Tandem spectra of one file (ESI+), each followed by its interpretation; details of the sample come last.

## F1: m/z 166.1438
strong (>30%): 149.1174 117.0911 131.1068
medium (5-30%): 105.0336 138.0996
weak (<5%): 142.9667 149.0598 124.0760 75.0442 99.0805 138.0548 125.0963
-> Assigned ions: 149.1174 C7H17O3+, 131.1068 C7H15O2+, 117.0911 C6H13O2+. Ion C7H20NO3+, likely [M+NH4]+ of C7H16O3; structure open. It comes off at 3.2 min.

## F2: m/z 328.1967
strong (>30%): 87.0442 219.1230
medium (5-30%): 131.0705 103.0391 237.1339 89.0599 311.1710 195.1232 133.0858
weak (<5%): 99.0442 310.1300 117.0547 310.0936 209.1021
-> Main product ions: 219.1230 C10H19O5+, 131.0705 C6H11O3+, 87.0442 C4H7O2+. Ion C13H30NO8+, likely [M+NH4]+ of C13H26O8; structure open. It comes off at 2.8 min.

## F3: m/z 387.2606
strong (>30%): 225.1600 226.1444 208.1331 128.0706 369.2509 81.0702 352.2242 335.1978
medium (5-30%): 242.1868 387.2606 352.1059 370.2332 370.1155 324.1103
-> Assigned ions: 226.1444 C12H20NO3+, 225.1600 C12H21N2O2+. Ion C18H35N4O5+, likely [M+H]+ of C18H34N4O5; structure open. It comes off at 2.5 min.

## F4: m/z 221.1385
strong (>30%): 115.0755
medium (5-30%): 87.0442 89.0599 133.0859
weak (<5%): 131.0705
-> Fragment formulas: 133.0859 C6H13O3+, 115.0755 C6H11O2+, 89.0599 C4H9O2+, 87.0442 C4H7O2+. Ion C10H21O5+, likely [M+H]+ of C10H20O5; structure open. It comes off at 3.3 min.
Chance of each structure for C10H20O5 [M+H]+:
4-[2-[2-(2-hydroxyethoxy)ethoxy]ethoxy]butan-2-one, CC(=O)CCOCCOCCOCCO: 0.46
2-[2-[2-(2-ethenoxyethoxy)ethoxy]ethoxy]ethanol, C=COCCOCCOCCOCCO: 0.09
other: 0.45

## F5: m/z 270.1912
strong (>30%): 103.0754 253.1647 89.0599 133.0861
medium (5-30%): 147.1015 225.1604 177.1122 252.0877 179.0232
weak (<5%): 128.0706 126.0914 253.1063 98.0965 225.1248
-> Main product ions: 253.1647 C11H25O6+, 103.0754 C5H11O2+. 2,5,8,11,14-Pentaoxahexadecan-16-ol, COCCOCCOCCOCCOCCO; C11H24O6, [M+NH4]+. No standard was run. Class: Organooxygen compounds. It comes off at 3.4 min.
Chance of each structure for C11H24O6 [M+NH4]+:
2,5,8,11,14-Pentaoxahexadecan-16-ol, COCCOCCOCCOCCOCCO: 0.93
other: 0.07

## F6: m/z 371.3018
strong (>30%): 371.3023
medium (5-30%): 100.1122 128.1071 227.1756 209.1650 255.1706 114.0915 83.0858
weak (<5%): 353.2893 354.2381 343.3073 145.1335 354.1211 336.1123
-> Fragments: 227.1756 C12H23N2O2+, 209.1650 C12H21N2O+, 128.1071 C7H14NO+, 100.1122 C6H14N+. Ion C19H39N4O3+, likely [M+H]+ of C19H38N4O3; structure open. It comes off at 3.3 min.

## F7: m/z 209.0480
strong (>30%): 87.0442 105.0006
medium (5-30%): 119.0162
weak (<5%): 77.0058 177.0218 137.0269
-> Fragment formulas: 177.0218 C6H9O4S+, 119.0162 C4H7O2S+, 105.0006 C3H5O2S+, 87.0442 C4H7O2+, 77.0058 C2H5OS+. Composition C7H13O5S+; not identified further. It comes off at 1.5 min.

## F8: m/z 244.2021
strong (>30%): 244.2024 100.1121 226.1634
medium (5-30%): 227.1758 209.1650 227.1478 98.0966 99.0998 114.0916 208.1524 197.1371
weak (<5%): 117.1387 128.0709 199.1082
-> Main product ions: 227.1758 C12H23N2O2+, 209.1650 C12H21N2O+, 100.1121 C6H14N+, 98.0966 C6H12N+. Ion C12H26N3O2+, likely [M+H]+ of C12H25N3O2; structure open. It comes off at 1.2 min.
Chance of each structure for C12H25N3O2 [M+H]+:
N'-(6-aminohexyl)hexanediamide, NCCCCCCNC(=O)CCCCC(N)=O: 0.52
other: 0.48

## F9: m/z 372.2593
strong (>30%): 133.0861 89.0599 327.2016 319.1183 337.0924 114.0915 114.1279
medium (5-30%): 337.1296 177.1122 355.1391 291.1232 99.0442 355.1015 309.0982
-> Fragments: 327.2016 C14H31O8+, 133.0861 C6H13O3+, 89.0599 C4H9O2+. Composition C16H38NO8+; not identified further. It comes off at 3.4 min.

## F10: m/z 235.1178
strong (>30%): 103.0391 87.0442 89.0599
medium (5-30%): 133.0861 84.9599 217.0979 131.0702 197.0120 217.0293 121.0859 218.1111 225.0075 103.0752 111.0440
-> Main product ions: 103.0391 C4H7O3+, 87.0442 C4H7O2+. Composition C10H19O6+; not identified further. It comes off at 2.4 min.
Chance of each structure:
O=C1COCCOCCOCCOCCO1 as [M+H]+ (in silico): 0.12
O=C(CO)OCCOCCOCCOCCO as [M+H-H2O]+: 0.05
other: 0.83

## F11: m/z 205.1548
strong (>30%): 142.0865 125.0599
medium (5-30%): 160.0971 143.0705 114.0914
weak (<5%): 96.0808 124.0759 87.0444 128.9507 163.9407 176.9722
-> Fragment formulas: 160.0971 C7H14NO3+, 142.0865 C7H12NO2+, 114.0914 C6H12NO+, 96.0808 C6H10N+. Composition C9H21N2O3+; not identified further. It comes off at 2.2 min.

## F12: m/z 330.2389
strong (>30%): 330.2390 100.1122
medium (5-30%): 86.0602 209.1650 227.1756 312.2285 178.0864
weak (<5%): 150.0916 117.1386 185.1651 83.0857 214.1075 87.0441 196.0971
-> Assigned ions: 227.1756 C12H23N2O2+, 209.1650 C12H21N2O+, 100.1122 C6H14N+, 86.0602 C4H8NO+. Composition C16H32N3O4+; not identified further. It comes off at 2.3 min.

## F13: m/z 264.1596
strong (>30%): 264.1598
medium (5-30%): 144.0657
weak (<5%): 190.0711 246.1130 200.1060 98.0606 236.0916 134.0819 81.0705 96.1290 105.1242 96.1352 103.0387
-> Fragment formulas: 144.0657 C6H10NO3+, 134.0819 C5H12NO3+, 98.0606 C5H8NO+. Composition C15H22NO3+; not identified further. It comes off at 1.3 min.

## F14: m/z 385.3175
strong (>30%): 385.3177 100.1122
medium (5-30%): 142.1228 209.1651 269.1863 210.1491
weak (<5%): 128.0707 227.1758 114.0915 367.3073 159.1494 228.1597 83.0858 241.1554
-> Peaks explained: 209.1651 C12H21N2O+, 142.1228 C8H16NO+, 100.1122 C6H14N+. Ion C20H41N4O3+, likely [M+H]+ of C20H40N4O3; structure open. Class: Carboxylic acids and derivatives. It comes off at 3.4 min.
Chance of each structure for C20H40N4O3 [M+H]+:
CC(=O)NCCCCCCNC(=O)CCCCC(=O)NCCCCCCN (in silico): 0.19
other: 0.81

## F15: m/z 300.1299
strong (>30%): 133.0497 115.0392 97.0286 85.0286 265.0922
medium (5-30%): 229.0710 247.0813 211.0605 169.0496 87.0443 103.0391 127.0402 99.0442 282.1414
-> Assigned ions: 133.0497 C5H9O4+, 115.0392 C5H7O3+. Ion C10H22NO9+, likely [M+NH4]+ of C10H18O9; structure open. It comes off at 0.7 min.

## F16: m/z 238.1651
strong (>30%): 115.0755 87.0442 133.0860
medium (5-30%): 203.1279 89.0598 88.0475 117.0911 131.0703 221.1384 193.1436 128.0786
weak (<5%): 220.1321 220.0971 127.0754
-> Peaks explained: 133.0860 C6H13O3+, 115.0755 C6H11O2+, 87.0442 C4H7O2+. Ion C10H24NO5+, likely [M+NH4]+ of C10H20O5; structure open. Class: Organooxygen compounds. It comes off at 3.3 min.
Chance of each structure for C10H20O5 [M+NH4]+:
4-[2-[2-(2-hydroxyethoxy)ethoxy]ethoxy]butan-2-one, CC(=O)CCOCCOCCOCCO: 0.41
2-[2-[2-(2-ethenoxyethoxy)ethoxy]ethoxy]ethanol, C=COCCOCCOCCOCCO: 0.13
other: 0.46

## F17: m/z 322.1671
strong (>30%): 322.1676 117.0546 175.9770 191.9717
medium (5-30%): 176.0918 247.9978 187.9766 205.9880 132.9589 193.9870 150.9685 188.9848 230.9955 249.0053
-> Unknown. It comes off at 0.9 min.

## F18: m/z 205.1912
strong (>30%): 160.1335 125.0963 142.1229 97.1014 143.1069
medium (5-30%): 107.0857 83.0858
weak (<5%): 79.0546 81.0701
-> Fragments: 160.1335 C8H18NO2+, 142.1229 C8H16NO+, 107.0857 C8H11+, 97.1014 C7H13+, 83.0858 C6H11+, 79.0546 C6H7+. Composition C10H25N2O2+; not identified further. It comes off at 3.3 min.

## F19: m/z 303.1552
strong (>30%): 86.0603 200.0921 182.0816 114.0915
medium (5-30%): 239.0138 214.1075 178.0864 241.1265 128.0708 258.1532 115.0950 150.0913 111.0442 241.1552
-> Main product ions: 214.1075 C10H16NO4+, 200.0921 C9H14NO4+, 182.0816 C9H12NO3+, 178.0864 C10H12NO2+, 114.0915 C6H12NO+, 86.0603 C4H8NO+. Ion C13H23N2O6+, likely [M+H]+ of C13H22N2O6; structure open. Class: Carboxylic acids and derivatives. It comes off at 2.4 min.
Chance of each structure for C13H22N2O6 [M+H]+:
CC(NC(=O)CCCCC(=O)NCCCC(=O)O)C(=O)O (in silico): 0.16
other: 0.84

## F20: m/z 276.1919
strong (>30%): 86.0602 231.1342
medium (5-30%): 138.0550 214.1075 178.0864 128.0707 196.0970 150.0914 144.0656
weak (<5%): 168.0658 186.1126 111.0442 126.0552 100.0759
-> Fragments: 231.1342 C10H19N2O4+, 138.0550 C7H8NO2+, 86.0602 C4H8NO+. Composition C12H26N3O4+; not identified further. It comes off at 1.5 min.

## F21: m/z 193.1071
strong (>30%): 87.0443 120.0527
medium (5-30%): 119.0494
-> Ion C8H17O5+, likely [M+H]+ of C8H16O5; structure open. It comes off at 2.8 min.
Chance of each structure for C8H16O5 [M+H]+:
2-[2-(2-hydroxyethoxy)ethoxy]ethyl acetate, CC(=O)OCCOCCOCCO: 0.29
other: 0.71

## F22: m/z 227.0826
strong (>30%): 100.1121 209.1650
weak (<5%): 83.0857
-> Not annotated. It comes off at 3.0 min.

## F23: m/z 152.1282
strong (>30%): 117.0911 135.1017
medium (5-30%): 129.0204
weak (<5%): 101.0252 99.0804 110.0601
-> Ion C6H18NO3+, likely [M+NH4]+ of C6H14O3; structure open. It comes off at 2.1 min.
Chance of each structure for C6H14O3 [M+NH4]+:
Trimethylolpropane, CCC(CO)(CO)CO: 0.25
1,1'-oxydi-2-propanol, CC(O)COCC(C)O: 0.13
3-(3-hydroxypropoxy)propan-1-ol, OCCCOCCCO: 0.03
other: 0.59

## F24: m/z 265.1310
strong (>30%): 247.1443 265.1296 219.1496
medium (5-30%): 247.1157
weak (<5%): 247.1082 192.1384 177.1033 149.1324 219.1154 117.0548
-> Not annotated. It comes off at 3.0 min.

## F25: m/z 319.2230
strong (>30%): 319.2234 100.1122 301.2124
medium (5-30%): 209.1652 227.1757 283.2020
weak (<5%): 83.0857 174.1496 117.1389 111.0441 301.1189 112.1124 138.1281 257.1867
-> Main product ions: 301.2124 C15H29N2O4+, 227.1757 C12H23N2O2+, 209.1652 C12H21N2O+, 100.1122 C6H14N+. Ion C15H31N2O5+, likely [M+H]+ of C15H30N2O5; structure open. It comes off at 2.3 min.
Chance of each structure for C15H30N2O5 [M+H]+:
NCCCCCCNC(=O)CCCCC(=O)OCC(O)CO (in silico): 0.13
other: 0.87

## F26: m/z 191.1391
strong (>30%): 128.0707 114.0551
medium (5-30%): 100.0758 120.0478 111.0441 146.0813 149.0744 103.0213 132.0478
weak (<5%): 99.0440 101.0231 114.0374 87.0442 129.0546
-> Fragment formulas: 146.0813 C6H12NO3+, 128.0707 C6H10NO2+, 114.0551 C5H8NO2+, 100.0758 C5H10NO+. Composition C8H19N2O3+; not identified further. It comes off at 1.2 min.

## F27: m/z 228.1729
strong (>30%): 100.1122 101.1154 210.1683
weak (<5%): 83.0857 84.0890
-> Unassigned. It comes off at 3.3 min.

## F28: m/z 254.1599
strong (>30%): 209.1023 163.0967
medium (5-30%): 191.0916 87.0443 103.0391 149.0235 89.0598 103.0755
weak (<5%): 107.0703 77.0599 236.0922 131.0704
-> Assigned ions: 209.1023 C8H17O6+, 163.0967 C7H15O4+. Composition C10H24NO6+; not identified further. It comes off at 1.9 min.

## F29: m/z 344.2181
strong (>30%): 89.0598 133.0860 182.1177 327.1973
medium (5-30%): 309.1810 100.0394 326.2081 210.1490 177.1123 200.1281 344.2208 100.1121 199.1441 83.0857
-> Assigned ions: 326.2081 C16H28N3O4+, 309.1810 C16H25N2O4+, 182.1177 C10H16NO2+, 133.0860 C6H13O3+, 100.0394 C4H6NO2+, 89.0598 C4H9O2+. Composition C16H30N3O5+; not identified further. It comes off at 3.5 min.

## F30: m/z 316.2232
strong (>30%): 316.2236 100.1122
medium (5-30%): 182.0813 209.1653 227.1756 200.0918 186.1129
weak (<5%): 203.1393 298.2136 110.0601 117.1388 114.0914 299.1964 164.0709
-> Peaks explained: 227.1756 C12H23N2O2+, 209.1653 C12H21N2O+, 203.1393 C9H19N2O3+, 200.0918 C9H14NO4+, 186.1129 C9H16NO3+, 100.1122 C6H14N+. Ion formula probably C15H30N3O4+. It comes off at 1.9 min.

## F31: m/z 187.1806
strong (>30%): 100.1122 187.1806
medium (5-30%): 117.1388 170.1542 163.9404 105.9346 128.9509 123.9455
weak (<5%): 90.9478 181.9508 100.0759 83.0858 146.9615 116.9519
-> Fragment formulas: 170.1542 C10H20NO+, 117.1388 C6H17N2+, 100.1122 C6H14N+. Ion C10H23N2O+, likely [M+H]+ of C10H22N2O; structure open. It comes off at 2.2 min.
Chance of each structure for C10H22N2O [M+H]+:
N-(6-aminohexyl)butanamide, CCCC(=O)NCCCCCCN (in silico): 0.17
other: 0.83

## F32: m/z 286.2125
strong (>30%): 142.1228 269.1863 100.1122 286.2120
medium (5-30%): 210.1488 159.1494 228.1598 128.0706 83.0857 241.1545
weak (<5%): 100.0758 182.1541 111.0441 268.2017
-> Fragments: 269.1863 C14H25N2O3+, 228.1598 C12H22NO3+, 210.1488 C12H20NO2+, 159.1494 C8H19N2O+, 142.1228 C8H16NO+, 100.1122 C6H14N+. Ion C14H28N3O3+, likely [M+H]+ of C14H27N3O3; structure open. It comes off at 3.3 min.
Chance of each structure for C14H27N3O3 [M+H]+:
CC(=O)NCCCCCCNC(=O)CCCCC(N)=O (in silico): 0.19
other: 0.81

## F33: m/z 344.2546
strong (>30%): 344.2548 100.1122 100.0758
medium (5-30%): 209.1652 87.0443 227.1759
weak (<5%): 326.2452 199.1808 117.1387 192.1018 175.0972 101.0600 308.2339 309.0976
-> Ion C17H34N3O4+, likely [M+H]+ of C17H33N3O4; structure open. It comes off at 2.8 min.
Chance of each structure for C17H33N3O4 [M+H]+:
NCCCCCCNC(=O)CCCCC(=O)NCCCCC(=O)O (in silico): 0.17
other: 0.83

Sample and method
MS platform: Q Exactive
Study design: Environmental dissolved organic matter (DOM) samples were collected from coral reefs in Mo'orea, Polynesia in 2021, apparently in a diel sampling design.
Sample metadata: run type: blank
Dataset: Moorea2021 Diel PearlJam Recharge
